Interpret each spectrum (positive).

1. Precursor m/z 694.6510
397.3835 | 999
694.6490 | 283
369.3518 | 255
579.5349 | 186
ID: SE 29:1/18:2, CCCCCC=CCC=CCCCCCCCC(=O)OC1CCC2(C)C(=CCC3C2CCC2(C)C(C(C)CCC(CC)C(C)C)CCC32)C1 or a close isomer (C47H80O2, [M+NH4]+). Likely class: Steroids and steroid derivatives. It comes off at 11.1 min.
Chance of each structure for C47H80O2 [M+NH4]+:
SE 29:1/18:2, CCCCCC=CCC=CCCCCCCCC(=O)OC1CCC2(C)C(=CCC3C2CCC2(C)C(C(C)CCC(CC)C(C)C)CCC32)C1, p=46%
CCCCCC1CC1CC1CC1CCCCCCCC(=O)OC1CCC2(C)C(=CCC3C2CCC2(C)C(C(C)CCCC(C)C)CCC32)C1, p=9%
none of these, p=45%
Peak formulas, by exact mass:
369.3518 C27H45+
397.3835 C29H49+
579.5349 C40H69NO+•
694.6490 C47H84NO2+ precursor

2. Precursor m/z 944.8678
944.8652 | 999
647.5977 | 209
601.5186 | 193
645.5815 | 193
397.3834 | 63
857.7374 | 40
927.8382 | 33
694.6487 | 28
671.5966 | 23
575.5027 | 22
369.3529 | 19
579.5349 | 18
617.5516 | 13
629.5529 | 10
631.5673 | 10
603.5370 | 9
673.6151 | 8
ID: triacylglycerol; TG 57:3; C60H110O6; [M+NH4]+. It comes off at 11.1 min.
Peak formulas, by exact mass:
369.3529 C27H45+
397.3834 C29H49+
575.5027 C37H67O4+
579.5349 C37H71O4+
601.5186 C39H69O4+
603.5370 C39H71O4+
617.5516 C40H73O4+
629.5529 C41H73O4+
631.5673 C41H75O4+
645.5815 C42H77O4+
647.5977 C42H79O4+
671.5966 C44H79O4+
673.6151 C44H81O4+
927.8382 C60H111O6+ (NH3 lost)
944.8652 C60H114NO6+ precursor

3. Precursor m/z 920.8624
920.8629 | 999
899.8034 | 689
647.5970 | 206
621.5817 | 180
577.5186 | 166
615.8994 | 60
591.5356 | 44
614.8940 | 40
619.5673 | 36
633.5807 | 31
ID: Lipid: TG 55:1 (C58H110O6, [M+NH4]+). It comes off at 11.2 min.
Peak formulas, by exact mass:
577.5186 C37H69O4+
591.5356 C38H71O4+
619.5673 C40H75O4+
621.5817 C40H77O4+
633.5807 C41H77O4+
647.5970 C42H79O4+
920.8629 C58H114NO6+ precursor

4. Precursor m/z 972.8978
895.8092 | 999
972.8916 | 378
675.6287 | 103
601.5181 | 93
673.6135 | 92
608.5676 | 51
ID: Likely formula C62H114O6 ([M+NH4]+, ion C62H118NO6+). Likely class: Glycerolipids. It comes off at 11.4 min.
Peak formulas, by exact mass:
601.5181 C39H69O4+
673.6135 C44H81O4+
675.6287 C44H83O4+
895.8092 C59H107O5+ (C3H11NO lost)
972.8916 C62H118NO6+ precursor

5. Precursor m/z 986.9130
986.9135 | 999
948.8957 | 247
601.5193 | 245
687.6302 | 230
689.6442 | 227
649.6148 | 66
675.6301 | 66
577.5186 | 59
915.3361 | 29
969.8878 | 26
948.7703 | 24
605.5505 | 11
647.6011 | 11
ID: Ion formula C63H120NO6+; adduct and structure open. Likely class: Glycerolipids. It comes off at 11.5 min.
Peak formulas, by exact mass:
577.5186 C37H69O4+
601.5193 C39H69O4+
605.5505 C39H73O4+
647.6011 C42H79O4+
649.6148 C42H81O4+
675.6301 C44H83O4+
687.6302 C45H83O4+
689.6442 C45H85O4+
948.8957 C60H118NO6+ (C3H2 lost)
969.8878 C63H117O6+ (NH3 lost)
986.9135 C63H120NO6+ precursor

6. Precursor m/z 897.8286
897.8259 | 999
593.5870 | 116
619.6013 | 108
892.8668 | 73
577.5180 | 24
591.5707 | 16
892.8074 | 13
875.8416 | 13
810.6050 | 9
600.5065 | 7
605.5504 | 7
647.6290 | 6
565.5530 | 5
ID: Best ion formula, uncertain: C57H110NaO5+. It comes off at 11.6 min.
Peak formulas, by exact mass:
565.5530 C37H73O3+
593.5870 C39H77O3+
647.6290 C41H84NaO3+
897.8259 C57H110NaO5+ precursor

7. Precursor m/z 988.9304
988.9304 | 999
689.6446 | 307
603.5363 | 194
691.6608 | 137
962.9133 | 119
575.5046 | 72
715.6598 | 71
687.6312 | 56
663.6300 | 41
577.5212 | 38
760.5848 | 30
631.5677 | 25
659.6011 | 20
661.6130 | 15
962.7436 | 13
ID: Ion formula C63H122NO6+; adduct and structure open. Likely class: Glycerolipids. It comes off at 11.7 min.
Peak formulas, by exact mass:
575.5046 C37H67O4+
577.5212 C37H69O4+
603.5363 C39H71O4+
631.5677 C41H75O4+
659.6011 C43H79O4+
661.6130 C43H81O4+
663.6300 C43H83O4+
687.6312 C45H83O4+
689.6446 C45H85O4+
691.6608 C45H87O4+
715.6598 C47H87O4+
962.9133 C61H120NO6+ (C2H2 lost)
988.9304 C63H122NO6+ precursor

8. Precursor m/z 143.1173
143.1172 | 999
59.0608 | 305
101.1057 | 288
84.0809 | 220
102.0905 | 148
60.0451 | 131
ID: Ion formula C7H15N2O+; adduct and structure open. It comes off at 18.0 min.
Peak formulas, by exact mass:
59.0608 C2H7N2+ (C5H8O lost)
60.0451 C2H6NO+ (C5H9N lost)
84.0809 C5H10N+ (C2H5NO lost)
102.0905 C5H12NO+ (C2H3N lost)
143.1172 C7H15N2O+ precursor

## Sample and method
Species: Mus musculus
Sample: time: 10 months; treatment: maternal Western high-fat diet, no BPA; material: plasma
Project: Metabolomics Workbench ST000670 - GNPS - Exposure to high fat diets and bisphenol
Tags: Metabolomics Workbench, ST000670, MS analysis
